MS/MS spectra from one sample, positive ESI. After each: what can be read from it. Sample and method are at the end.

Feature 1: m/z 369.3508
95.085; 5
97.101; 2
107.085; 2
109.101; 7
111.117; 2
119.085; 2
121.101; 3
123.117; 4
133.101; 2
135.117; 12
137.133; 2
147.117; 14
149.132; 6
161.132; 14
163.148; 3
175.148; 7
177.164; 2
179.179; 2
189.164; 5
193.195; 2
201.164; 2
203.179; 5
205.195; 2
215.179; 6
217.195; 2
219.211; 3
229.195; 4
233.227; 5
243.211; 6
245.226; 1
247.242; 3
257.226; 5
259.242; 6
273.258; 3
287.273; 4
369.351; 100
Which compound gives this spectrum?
Ion formula C27H45+; adduct and structure open. Class: Steroids and steroid derivatives. Estimated probability 1.00. RT 1672 s.
Assigned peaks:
  369.351 C27H45+ precursor
  287.273 C21H35+ (loss of C6H10)
  273.258 C20H33+ (loss of C7H12)
  259.242 C19H31+ (loss of C8H14)
  257.226 C19H29+ (loss of C8H16)
  247.242 C18H31+ (loss of C9H14)
  245.226 C18H29+ (loss of C9H16)
  243.211 C18H27+ (loss of C9H18)
  233.227 C17H29+ (loss of C10H16)
  229.195 C17H25+ (loss of C10H20)
  219.211 C16H27+ (loss of C11H18)
  217.195 C16H25+ (loss of C11H20)
  215.179 C16H23+ (loss of C11H22)
  205.195 C15H25+ (loss of C12H20)
  203.179 C15H23+ (loss of C12H22)
  201.164 C15H21+ (loss of C12H24)
  193.195 C14H25+ (loss of C13H20)
  189.164 C14H21+ (loss of C13H24)
  179.179 C13H23+ (loss of C14H22)
  177.164 C13H21+ (loss of C14H24)
  175.148 C13H19+ (loss of C14H26)
  163.148 C12H19+
  161.132 C12H17+
  149.132 C11H17+
  147.117 C11H15+
  137.133 C10H17+
  135.117 C10H15+
  133.101 C10H13+
  123.117 C9H15+
  121.101 C9H13+
  119.085 C9H11+
  111.117 C8H15+
  109.101 C8H13+
  107.085 C8H11+
  97.101 C7H13+
  95.085 C7H11+

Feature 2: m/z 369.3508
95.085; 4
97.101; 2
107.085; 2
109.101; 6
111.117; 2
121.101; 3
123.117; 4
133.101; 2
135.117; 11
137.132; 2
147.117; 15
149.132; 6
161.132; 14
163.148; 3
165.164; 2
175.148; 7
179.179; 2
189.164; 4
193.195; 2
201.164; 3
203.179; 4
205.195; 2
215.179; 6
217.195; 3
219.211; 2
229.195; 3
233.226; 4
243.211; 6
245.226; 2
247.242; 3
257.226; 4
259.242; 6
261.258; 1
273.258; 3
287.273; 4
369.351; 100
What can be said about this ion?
Ion formula C27H45+; adduct and structure open. Class: Steroids and steroid derivatives. Estimated probability 1.00. RT 1681 s.
Assigned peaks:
  369.351 C27H45+ precursor
  287.273 C21H35+ (loss of C6H10)
  273.258 C20H33+ (loss of C7H12)
  261.258 C19H33+ (loss of C8H12)
  259.242 C19H31+ (loss of C8H14)
  257.226 C19H29+ (loss of C8H16)
  247.242 C18H31+ (loss of C9H14)
  245.226 C18H29+ (loss of C9H16)
  243.211 C18H27+ (loss of C9H18)
  233.226 C17H29+ (loss of C10H16)
  229.195 C17H25+ (loss of C10H20)
  219.211 C16H27+ (loss of C11H18)
  217.195 C16H25+ (loss of C11H20)
  215.179 C16H23+ (loss of C11H22)
  205.195 C15H25+ (loss of C12H20)
  203.179 C15H23+ (loss of C12H22)
  201.164 C15H21+ (loss of C12H24)
  193.195 C14H25+ (loss of C13H20)
  189.164 C14H21+ (loss of C13H24)
  179.179 C13H23+ (loss of C14H22)
  175.148 C13H19+ (loss of C14H26)
  165.164 C12H21+
  163.148 C12H19+
  161.132 C12H17+
  149.132 C11H17+
  147.117 C11H15+
  137.132 C10H17+
  135.117 C10H15+
  133.101 C10H13+
  123.117 C9H15+
  121.101 C9H13+
  111.117 C8H15+
  109.101 C8H13+
  107.085 C8H11+
  97.101 C7H13+
  95.085 C7H11+

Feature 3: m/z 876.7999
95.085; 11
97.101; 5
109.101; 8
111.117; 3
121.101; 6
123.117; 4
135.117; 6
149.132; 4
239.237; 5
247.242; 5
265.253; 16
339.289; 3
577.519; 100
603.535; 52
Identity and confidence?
triacylglycerol; TG 52:2; C55H102O6; [M+NH4]+. RT 1682 s.
Assigned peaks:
  603.535 C39H71O4+
  577.519 C37H69O4+
  265.253 C18H33O+
  247.242 C18H31+
  239.237 C16H31O+
  135.117 C10H15+
  123.117 C9H15+
  121.101 C9H13+
  109.101 C8H13+
  97.101 C7H13+
  95.085 C7H11+

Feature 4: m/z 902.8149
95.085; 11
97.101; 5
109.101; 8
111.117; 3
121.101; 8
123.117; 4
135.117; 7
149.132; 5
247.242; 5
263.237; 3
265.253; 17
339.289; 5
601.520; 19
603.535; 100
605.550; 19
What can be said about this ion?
triacylglycerol; TG 54:3; C57H104O6; [M+NH4]+. RT 1685 s.
Assigned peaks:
  605.550 C39H73O4+
  603.535 C39H71O4+
  601.520 C39H69O4+
  339.289 C21H39O3+
  265.253 C18H33O+
  247.242 C18H31+
  149.132 C11H17+
  135.117 C10H15+
  123.117 C9H15+
  121.101 C9H13+
  109.101 C8H13+
  97.101 C7H13+
  95.085 C7H11+

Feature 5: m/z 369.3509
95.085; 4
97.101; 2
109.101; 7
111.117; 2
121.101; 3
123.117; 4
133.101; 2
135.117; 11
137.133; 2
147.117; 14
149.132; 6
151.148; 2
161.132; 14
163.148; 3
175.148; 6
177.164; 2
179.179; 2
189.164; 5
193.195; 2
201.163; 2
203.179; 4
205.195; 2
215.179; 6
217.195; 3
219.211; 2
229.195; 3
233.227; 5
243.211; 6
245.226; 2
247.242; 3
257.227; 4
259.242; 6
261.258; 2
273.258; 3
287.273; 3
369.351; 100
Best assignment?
Ion formula C27H45+; adduct and structure open. Class: Steroids and steroid derivatives. Estimated probability 1.00. RT 1690 s.
Assigned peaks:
  369.351 C27H45+ precursor
  287.273 C21H35+ (loss of C6H10)
  273.258 C20H33+ (loss of C7H12)
  261.258 C19H33+ (loss of C8H12)
  259.242 C19H31+ (loss of C8H14)
  257.227 C19H29+ (loss of C8H16)
  247.242 C18H31+ (loss of C9H14)
  245.226 C18H29+ (loss of C9H16)
  243.211 C18H27+ (loss of C9H18)
  233.227 C17H29+ (loss of C10H16)
  229.195 C17H25+ (loss of C10H20)
  219.211 C16H27+ (loss of C11H18)
  217.195 C16H25+ (loss of C11H20)
  215.179 C16H23+ (loss of C11H22)
  205.195 C15H25+ (loss of C12H20)
  203.179 C15H23+ (loss of C12H22)
  201.163 C15H21+ (loss of C12H24)
  193.195 C14H25+ (loss of C13H20)
  189.164 C14H21+ (loss of C13H24)
  179.179 C13H23+ (loss of C14H22)
  177.164 C13H21+ (loss of C14H24)
  175.148 C13H19+ (loss of C14H26)
  163.148 C12H19+
  161.132 C12H17+
  151.148 C11H19+
  149.132 C11H17+
  147.117 C11H15+
  137.133 C10H17+
  135.117 C10H15+
  133.101 C10H13+
  123.117 C9H15+
  121.101 C9H13+
  111.117 C8H15+
  109.101 C8H13+
  97.101 C7H13+
  95.085 C7H11+

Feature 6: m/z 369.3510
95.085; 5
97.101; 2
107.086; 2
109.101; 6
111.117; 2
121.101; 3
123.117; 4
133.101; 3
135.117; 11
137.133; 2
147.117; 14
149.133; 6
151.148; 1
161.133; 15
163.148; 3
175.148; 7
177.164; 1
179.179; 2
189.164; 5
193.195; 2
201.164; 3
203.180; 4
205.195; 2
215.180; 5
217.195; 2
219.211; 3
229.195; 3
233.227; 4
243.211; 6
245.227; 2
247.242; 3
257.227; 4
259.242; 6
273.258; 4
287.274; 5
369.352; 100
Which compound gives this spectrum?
Ion formula C27H45+; adduct and structure open. Class: Steroids and steroid derivatives. Estimated probability 1.00. RT 1699 s.
Assigned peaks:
  369.352 C27H45+ precursor
  287.274 C21H35+ (loss of C6H10)
  273.258 C20H33+ (loss of C7H12)
  259.242 C19H31+ (loss of C8H14)
  257.227 C19H29+ (loss of C8H16)
  247.242 C18H31+ (loss of C9H14)
  245.227 C18H29+ (loss of C9H16)
  243.211 C18H27+ (loss of C9H18)
  233.227 C17H29+ (loss of C10H16)
  229.195 C17H25+ (loss of C10H20)
  219.211 C16H27+ (loss of C11H18)
  217.195 C16H25+ (loss of C11H20)
  215.180 C16H23+ (loss of C11H22)
  205.195 C15H25+ (loss of C12H20)
  203.180 C15H23+ (loss of C12H22)
  201.164 C15H21+ (loss of C12H24)
  193.195 C14H25+ (loss of C13H20)
  189.164 C14H21+ (loss of C13H24)
  179.179 C13H23+ (loss of C14H22)
  177.164 C13H21+ (loss of C14H24)
  175.148 C13H19+ (loss of C14H26)
  163.148 C12H19+
  161.133 C12H17+
  151.148 C11H19+
  149.133 C11H17+
  147.117 C11H15+
  137.133 C10H17+
  135.117 C10H15+
  133.101 C10H13+
  123.117 C9H15+
  121.101 C9H13+
  111.117 C8H15+
  109.101 C8H13+
  107.086 C8H11+
  97.101 C7H13+
  95.085 C7H11+

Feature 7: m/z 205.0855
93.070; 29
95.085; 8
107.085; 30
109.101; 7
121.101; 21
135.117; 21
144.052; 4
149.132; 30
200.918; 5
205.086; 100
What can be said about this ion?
Ion formula C12H13O3+; adduct and structure open. Estimated probability 0.97. RT 1703 s.
Assigned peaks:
  205.086 C12H13O3+ precursor
  121.101 C9H13+ (loss of C3O3)
  107.085 C8H11+ (loss of C4H2O3)
  93.070 C7H9+ (loss of C5H4O3)

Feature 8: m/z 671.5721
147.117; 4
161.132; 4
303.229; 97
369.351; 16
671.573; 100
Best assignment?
Level 3: C45H76O2 | [M+Na]+ | CE 18:2 or isomer. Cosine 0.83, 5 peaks. RT 1706 s.
Assigned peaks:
  671.573 C45H76NaO2+ precursor
  161.132 C12H17+

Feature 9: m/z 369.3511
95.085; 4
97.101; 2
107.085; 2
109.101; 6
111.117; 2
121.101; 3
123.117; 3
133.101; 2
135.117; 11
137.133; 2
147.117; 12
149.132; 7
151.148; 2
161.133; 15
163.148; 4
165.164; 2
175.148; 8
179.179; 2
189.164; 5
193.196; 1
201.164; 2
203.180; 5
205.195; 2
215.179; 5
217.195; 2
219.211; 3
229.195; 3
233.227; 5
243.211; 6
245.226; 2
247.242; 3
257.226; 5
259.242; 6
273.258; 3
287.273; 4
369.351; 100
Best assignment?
Ion formula C27H45+; adduct and structure open. Class: Steroids and steroid derivatives. Estimated probability 1.00. RT 1720 s.
Assigned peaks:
  369.351 C27H45+ precursor
  287.273 C21H35+ (loss of C6H10)
  273.258 C20H33+ (loss of C7H12)
  259.242 C19H31+ (loss of C8H14)
  257.226 C19H29+ (loss of C8H16)
  247.242 C18H31+ (loss of C9H14)
  245.226 C18H29+ (loss of C9H16)
  243.211 C18H27+ (loss of C9H18)
  233.227 C17H29+ (loss of C10H16)
  229.195 C17H25+ (loss of C10H20)
  219.211 C16H27+ (loss of C11H18)
  217.195 C16H25+ (loss of C11H20)
  215.179 C16H23+ (loss of C11H22)
  205.195 C15H25+ (loss of C12H20)
  203.180 C15H23+ (loss of C12H22)
  201.164 C15H21+ (loss of C12H24)
  193.196 C14H25+ (loss of C13H20)
  189.164 C14H21+ (loss of C13H24)
  179.179 C13H23+ (loss of C14H22)
  175.148 C13H19+ (loss of C14H26)
  165.164 C12H21+
  163.148 C12H19+
  161.133 C12H17+
  151.148 C11H19+
  149.132 C11H17+
  147.117 C11H15+
  137.133 C10H17+
  135.117 C10H15+
  133.101 C10H13+
  123.117 C9H15+
  121.101 C9H13+
  111.117 C8H15+
  109.101 C8H13+
  107.085 C8H11+
  97.101 C7H13+
  95.085 C7H11+

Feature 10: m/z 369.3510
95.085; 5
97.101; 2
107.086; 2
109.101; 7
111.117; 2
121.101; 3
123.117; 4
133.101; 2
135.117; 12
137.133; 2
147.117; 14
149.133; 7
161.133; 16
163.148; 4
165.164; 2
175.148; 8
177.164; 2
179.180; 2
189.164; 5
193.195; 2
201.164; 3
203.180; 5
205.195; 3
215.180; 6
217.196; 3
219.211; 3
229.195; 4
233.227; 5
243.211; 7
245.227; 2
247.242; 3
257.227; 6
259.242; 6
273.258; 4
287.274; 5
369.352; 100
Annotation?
Ion formula C27H45+; adduct and structure open. Estimated probability 1.00. RT 1736 s.
Assigned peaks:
  369.352 C27H45+ precursor
  287.274 C21H35+ (loss of C6H10)
  273.258 C20H33+ (loss of C7H12)
  259.242 C19H31+ (loss of C8H14)
  257.227 C19H29+ (loss of C8H16)
  247.242 C18H31+ (loss of C9H14)
  245.227 C18H29+ (loss of C9H16)
  243.211 C18H27+ (loss of C9H18)
  233.227 C17H29+ (loss of C10H16)
  229.195 C17H25+ (loss of C10H20)
  219.211 C16H27+ (loss of C11H18)
  217.196 C16H25+ (loss of C11H20)
  215.180 C16H23+ (loss of C11H22)
  205.195 C15H25+ (loss of C12H20)
  203.180 C15H23+ (loss of C12H22)
  201.164 C15H21+ (loss of C12H24)
  193.195 C14H25+ (loss of C13H20)
  189.164 C14H21+ (loss of C13H24)
  179.180 C13H23+ (loss of C14H22)
  177.164 C13H21+ (loss of C14H24)
  175.148 C13H19+ (loss of C14H26)
  165.164 C12H21+
  163.148 C12H19+
  161.133 C12H17+
  149.133 C11H17+
  147.117 C11H15+
  137.133 C10H17+
  135.117 C10H15+
  133.101 C10H13+
  123.117 C9H15+
  121.101 C9H13+
  111.117 C8H15+
  109.101 C8H13+
  107.086 C8H11+
  97.101 C7H13+
  95.085 C7H11+

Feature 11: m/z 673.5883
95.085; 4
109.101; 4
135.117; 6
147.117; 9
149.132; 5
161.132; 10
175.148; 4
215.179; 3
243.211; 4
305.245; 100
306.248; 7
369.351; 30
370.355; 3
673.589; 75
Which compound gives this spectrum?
Ion C45H78NaO2+, likely [M+Na]+ of C45H78O2; structure open. Class: Steroids and steroid derivatives. Estimated probability 0.97. RT 1737 s.
Assigned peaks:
  673.589 C45H78NaO2+ precursor
  305.245 C18H34NaO2+
  175.148 C13H19+
  161.132 C12H17+
  149.132 C11H17+
  147.117 C11H15+
  135.117 C10H15+
  109.101 C8H13+

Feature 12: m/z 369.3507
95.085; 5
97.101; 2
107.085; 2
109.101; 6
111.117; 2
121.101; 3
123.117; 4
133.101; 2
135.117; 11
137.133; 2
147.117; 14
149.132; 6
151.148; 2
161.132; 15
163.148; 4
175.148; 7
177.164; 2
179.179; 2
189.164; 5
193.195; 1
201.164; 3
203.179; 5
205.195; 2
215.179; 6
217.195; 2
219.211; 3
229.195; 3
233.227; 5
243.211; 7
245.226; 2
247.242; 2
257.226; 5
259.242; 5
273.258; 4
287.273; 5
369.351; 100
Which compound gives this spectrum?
Ion formula C27H45+; adduct and structure open. Class: Steroids and steroid derivatives. Estimated probability 1.00. RT 1744 s.
Assigned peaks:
  369.351 C27H45+ precursor
  287.273 C21H35+ (loss of C6H10)
  273.258 C20H33+ (loss of C7H12)
  259.242 C19H31+ (loss of C8H14)
  257.226 C19H29+ (loss of C8H16)
  247.242 C18H31+ (loss of C9H14)
  245.226 C18H29+ (loss of C9H16)
  243.211 C18H27+ (loss of C9H18)
  233.227 C17H29+ (loss of C10H16)
  229.195 C17H25+ (loss of C10H20)
  219.211 C16H27+ (loss of C11H18)
  217.195 C16H25+ (loss of C11H20)
  215.179 C16H23+ (loss of C11H22)
  205.195 C15H25+ (loss of C12H20)
  203.179 C15H23+ (loss of C12H22)
  201.164 C15H21+ (loss of C12H24)
  193.195 C14H25+ (loss of C13H20)
  189.164 C14H21+ (loss of C13H24)
  179.179 C13H23+ (loss of C14H22)
  177.164 C13H21+ (loss of C14H24)
  175.148 C13H19+ (loss of C14H26)
  163.148 C12H19+
  161.132 C12H17+
  151.148 C11H19+
  149.132 C11H17+
  147.117 C11H15+
  137.133 C10H17+
  135.117 C10H15+
  133.101 C10H13+
  123.117 C9H15+
  121.101 C9H13+
  111.117 C8H15+
  109.101 C8H13+
  107.085 C8H11+
  97.101 C7H13+
  95.085 C7H11+

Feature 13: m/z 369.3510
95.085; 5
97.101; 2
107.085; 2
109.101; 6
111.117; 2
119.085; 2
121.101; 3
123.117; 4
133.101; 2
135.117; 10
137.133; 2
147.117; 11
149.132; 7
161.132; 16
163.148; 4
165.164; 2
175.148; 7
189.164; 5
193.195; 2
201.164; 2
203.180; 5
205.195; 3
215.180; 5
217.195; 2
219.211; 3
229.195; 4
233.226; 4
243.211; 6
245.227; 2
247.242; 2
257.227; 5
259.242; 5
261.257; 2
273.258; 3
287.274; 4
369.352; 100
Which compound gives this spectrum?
Ion formula C27H45+; adduct and structure open. Class: Steroids and steroid derivatives. Estimated probability 1.00. RT 1754 s.
Assigned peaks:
  369.352 C27H45+ precursor
  287.274 C21H35+ (loss of C6H10)
  273.258 C20H33+ (loss of C7H12)
  261.257 C19H33+ (loss of C8H12)
  259.242 C19H31+ (loss of C8H14)
  257.227 C19H29+ (loss of C8H16)
  247.242 C18H31+ (loss of C9H14)
  245.227 C18H29+ (loss of C9H16)
  243.211 C18H27+ (loss of C9H18)
  233.226 C17H29+ (loss of C10H16)
  229.195 C17H25+ (loss of C10H20)
  219.211 C16H27+ (loss of C11H18)
  217.195 C16H25+ (loss of C11H20)
  215.180 C16H23+ (loss of C11H22)
  205.195 C15H25+ (loss of C12H20)
  203.180 C15H23+ (loss of C12H22)
  201.164 C15H21+ (loss of C12H24)
  193.195 C14H25+ (loss of C13H20)
  189.164 C14H21+ (loss of C13H24)
  175.148 C13H19+ (loss of C14H26)
  165.164 C12H21+
  163.148 C12H19+
  161.132 C12H17+
  149.132 C11H17+
  147.117 C11H15+
  137.133 C10H17+
  135.117 C10H15+
  133.101 C10H13+
  123.117 C9H15+
  121.101 C9H13+
  119.085 C9H11+
  111.117 C8H15+
  109.101 C8H13+
  107.085 C8H11+
  97.101 C7H13+
  95.085 C7H11+

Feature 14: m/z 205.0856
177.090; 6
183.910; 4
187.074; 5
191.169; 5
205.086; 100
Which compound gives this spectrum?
Ion formula C12H13O3+; adduct and structure open. Estimated probability 0.93. RT 1904 s.
Assigned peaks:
  205.086 C12H13O3+ precursor
  187.074 C12H11O2+ (loss of H2O)
  177.090 C11H13O2+ (loss of CO)
Chance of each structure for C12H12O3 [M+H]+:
  4-methoxy-7a-methyl-1,1a-dihydrocyclopropa[b]chromen-7-one, COc1ccc2c(c1)OC1CC1(C)C2=O: 0.11
  5-hydroxy-2,2-dimethylchromene-6-carbaldehyde, CC1(C)C=Cc2c(ccc(C=O)c2O)O1: 0.04
  other: 0.85

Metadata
Species: Homo sapiens
MS platform: LTQ Velos ETD
This injection: method: lipidomics LC-MS/MS positive mode; clinical group: reference population (no known metabolic disease); material: cerebrospinal fluid
Project: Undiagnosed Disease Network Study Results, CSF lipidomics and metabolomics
